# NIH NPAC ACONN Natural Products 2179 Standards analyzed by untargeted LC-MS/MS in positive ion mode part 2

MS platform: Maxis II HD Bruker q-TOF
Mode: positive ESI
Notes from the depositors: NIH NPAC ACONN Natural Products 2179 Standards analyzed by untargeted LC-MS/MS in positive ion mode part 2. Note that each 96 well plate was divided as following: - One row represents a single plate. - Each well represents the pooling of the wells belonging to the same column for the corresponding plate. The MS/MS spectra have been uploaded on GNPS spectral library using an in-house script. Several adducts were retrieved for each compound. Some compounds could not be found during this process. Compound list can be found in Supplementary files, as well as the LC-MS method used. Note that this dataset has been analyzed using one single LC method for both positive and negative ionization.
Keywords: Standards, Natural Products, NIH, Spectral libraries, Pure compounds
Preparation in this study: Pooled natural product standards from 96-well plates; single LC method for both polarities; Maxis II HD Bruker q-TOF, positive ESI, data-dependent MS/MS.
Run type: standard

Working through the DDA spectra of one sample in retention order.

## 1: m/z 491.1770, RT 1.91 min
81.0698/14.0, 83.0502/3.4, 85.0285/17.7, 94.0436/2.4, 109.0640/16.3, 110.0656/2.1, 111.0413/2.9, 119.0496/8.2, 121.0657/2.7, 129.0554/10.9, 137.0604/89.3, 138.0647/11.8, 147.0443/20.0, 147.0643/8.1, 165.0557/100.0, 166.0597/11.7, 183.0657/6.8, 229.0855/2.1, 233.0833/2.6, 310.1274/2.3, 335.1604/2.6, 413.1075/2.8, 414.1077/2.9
Composition C21H31O13+; not identified further. Class: Prenol lipids.

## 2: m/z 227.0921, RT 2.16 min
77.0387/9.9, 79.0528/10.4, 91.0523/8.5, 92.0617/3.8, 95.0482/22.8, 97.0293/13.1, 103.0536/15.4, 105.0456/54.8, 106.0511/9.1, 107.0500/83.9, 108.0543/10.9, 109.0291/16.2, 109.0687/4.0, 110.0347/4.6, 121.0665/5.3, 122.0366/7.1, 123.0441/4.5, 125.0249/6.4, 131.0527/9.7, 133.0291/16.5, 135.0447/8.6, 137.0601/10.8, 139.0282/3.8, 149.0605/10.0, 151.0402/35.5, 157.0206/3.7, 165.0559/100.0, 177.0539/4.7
C11H15O5+; most likely C11H14O5 as [M+H]+. No structure assigned.
Ranked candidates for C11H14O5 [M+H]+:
  Sarracenin, COC(=O)C1=COC2OC3CC1C2C(C)O3 (0.27)
  COC(=O)C1=COC(C)C(C=O)C1CC=O (0.04)
  COC(=O)C1=COC2OC3OC(C)CC2C13 (0.04)
  none of these (0.65)

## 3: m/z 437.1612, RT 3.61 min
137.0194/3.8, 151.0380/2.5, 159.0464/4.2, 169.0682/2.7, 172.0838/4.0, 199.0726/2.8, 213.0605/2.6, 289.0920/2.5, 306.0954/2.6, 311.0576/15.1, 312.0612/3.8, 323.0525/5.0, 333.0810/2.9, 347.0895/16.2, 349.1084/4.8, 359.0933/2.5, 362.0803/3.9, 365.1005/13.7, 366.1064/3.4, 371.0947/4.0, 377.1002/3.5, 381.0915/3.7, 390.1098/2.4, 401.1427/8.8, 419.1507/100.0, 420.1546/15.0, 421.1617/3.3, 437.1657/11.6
C25H25O7+; most likely C25H24O7 as [M+H]+. No structure assigned.

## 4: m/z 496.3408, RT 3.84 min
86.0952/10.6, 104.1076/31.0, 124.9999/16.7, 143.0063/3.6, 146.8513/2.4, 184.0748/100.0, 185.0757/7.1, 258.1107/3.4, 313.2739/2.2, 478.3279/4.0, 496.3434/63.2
Composition C24H51NO7P+; not identified further. Class: Glycerophospholipids.

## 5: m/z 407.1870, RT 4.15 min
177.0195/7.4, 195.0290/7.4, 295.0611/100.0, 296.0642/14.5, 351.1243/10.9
C25H27O5+; most likely C25H26O5 as [M+H]+. No structure assigned. Class: Isoflavonoids.

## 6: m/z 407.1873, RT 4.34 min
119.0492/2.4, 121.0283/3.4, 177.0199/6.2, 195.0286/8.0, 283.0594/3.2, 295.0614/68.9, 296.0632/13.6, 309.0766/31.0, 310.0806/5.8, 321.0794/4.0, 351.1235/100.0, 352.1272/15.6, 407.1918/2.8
C25H27O5+; most likely C25H26O5 as [M+H]+. No structure assigned. Class: Isoflavonoids.

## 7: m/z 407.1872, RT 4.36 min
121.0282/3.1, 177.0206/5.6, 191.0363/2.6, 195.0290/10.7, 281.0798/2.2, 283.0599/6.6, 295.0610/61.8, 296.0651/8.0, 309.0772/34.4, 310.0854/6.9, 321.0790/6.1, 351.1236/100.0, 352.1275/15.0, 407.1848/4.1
C25H27O5+; most likely C25H26O5 as [M+H]+. No structure assigned. Class: Isoflavonoids.

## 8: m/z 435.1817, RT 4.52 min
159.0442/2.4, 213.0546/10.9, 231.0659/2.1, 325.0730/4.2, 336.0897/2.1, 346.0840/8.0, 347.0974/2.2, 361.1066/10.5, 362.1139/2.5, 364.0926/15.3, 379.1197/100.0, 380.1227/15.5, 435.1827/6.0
C26H27O6+; most likely C26H26O6 as [M+H]+. No structure assigned. Class: Isoflavonoids.
Ranked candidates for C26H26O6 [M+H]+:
  COc1cc(-c2coc3c4c(c(CC=C(C)C)c(O)c3c2=O)OC(C)(C)C=C4)ccc1O (in silico) (0.04)
  COc1ccc(-c2coc3c(CC=C(C)C)c4c(c(O)c3c2=O)C=CC(C)(C)O4)cc1O (in silico) (0.04)
  COc1ccc(-c2coc3c4c(c(CC=C(C)C)c(O)c3c2=O)OC(C)(C)C=C4)cc1O (in silico) (0.03)
  none of these (0.89)
